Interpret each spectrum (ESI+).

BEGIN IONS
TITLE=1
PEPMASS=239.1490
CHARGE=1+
221.1289 4
221.0948 2
195.1244 3
177.1128 4
165.1026 1
151.0969 3
133.0861 45 C6H13O3+
107.0705 1
89.0599 100 C4H9O2+
87.0443 1
END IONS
Composition C10H23O6+; not identified further. Likely class: Organooxygen compounds. RT = 128 s

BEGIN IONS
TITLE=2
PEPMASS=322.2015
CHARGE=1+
322.2016 100 precursor
305.1140 3
304.1920 1 C18H26NO3+
304.1575 2
304.1236 3
290.1214 2
277.1187 2
272.1124 2
254.1017 1
195.0654 3 C10H11O4+
192.1745 2 C13H22N+
168.0656 2 C8H10NO3+
152.0705 1 C8H10NO2+
138.0551 3 C7H8NO2+
135.0441 3 C8H7O2+
126.0550 2 C6H8NO2+
123.1043 2
111.0442 1 C6H7O2+
110.0601 1 C6H8NO+
99.0440 2 C5H7O2+
98.0604 1 C5H8NO+
83.0494 1 C5H7O+
END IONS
Composition C18H28NO4+; not identified further. RT = 130 s

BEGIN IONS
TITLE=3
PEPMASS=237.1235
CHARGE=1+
237.1237 100 precursor
220.0966 5 C12H14NO3+
219.1496 4
219.1131 22 C12H15N2O2+
219.0804 5
209.1297 2
205.0973 6 C11H13N2O2+
201.1021 2 C12H13N2O+
193.1339 2 C11H17N2O+
193.0973 5 C10H13N2O2+
192.1018 3 C11H14NO2+
191.1188 5 C11H15N2O+
178.0864 2 C10H12NO2+
177.1028 4 C10H13N2O+
177.0671 2
175.1231 2 C11H15N2+
175.0873 2 C10H11N2O+
166.0865 3 C9H12NO2+
164.0710 2 C9H10NO2+
150.0914 2 C9H12NO+
120.0809 6 C8H10N+
87.0442 3 C4H7O2+
END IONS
Composition C12H17N2O3+; not identified further. RT = 131 s

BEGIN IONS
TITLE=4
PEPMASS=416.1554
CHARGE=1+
416.1528 24 precursor
399.1335 49
381.1194 100 C18H21O9+
381.0806 46
363.1081 85 C18H19O8+
363.0703 34
353.1249 32
353.0842 25
345.0976 45 C18H17O7+
335.1134 60 C17H19O7+
335.0761 34 C16H15O8+
317.1022 56 C17H17O6+
299.0918 25 C17H15O5+
289.1075 32 C16H17O5+
273.1125 24 C16H17O4+
271.0965 23 C16H15O4+
159.0654 21 C7H11O4+
141.0550 34 C7H9O3+
127.0392 56 C6H7O3+
111.0442 40 C6H7O2+
99.0442 24 C5H7O2+
97.0286 22 C5H5O2+
END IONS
Likely formula C18H22O10 ([M+NH4]+, ion C18H26NO10+). RT = 132 s

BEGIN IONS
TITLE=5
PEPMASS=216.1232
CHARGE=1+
216.1227 100 precursor
198.1127 4 C10H16NO3+
198.0757 3
184.0965 4 C9H14NO3+
181.0859 3 C10H13O3+
166.0863 3 C9H12NO2+
156.1022 7 C8H14NO2+
156.0656 4 C7H10NO3+
154.1227 10 C9H16NO+
154.0864 4 C8H12NO2+
142.0864 7 C7H12NO2+
140.0707 11 C7H10NO2+
139.0754 3 C8H11O2+
129.0547 4 C6H9O3+
125.0598 6 C7H9O2+
124.0758 5 C7H10NO+
113.0598 6 C6H9O2+
112.0758 6 C6H10NO+
111.0441 5 C6H7O2+
98.0601 13 C5H8NO+
88.0216 3
83.0494 4 C5H7O+
END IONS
Composition C10H18NO4+; not identified further. RT = 133 s

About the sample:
Source given for the study: Ocean Environmental Samples
Instrument: Q Exactive
Method: Q Exactive LC-MS
Project: 220420 PlumesBlooms EnvMetabOrbi
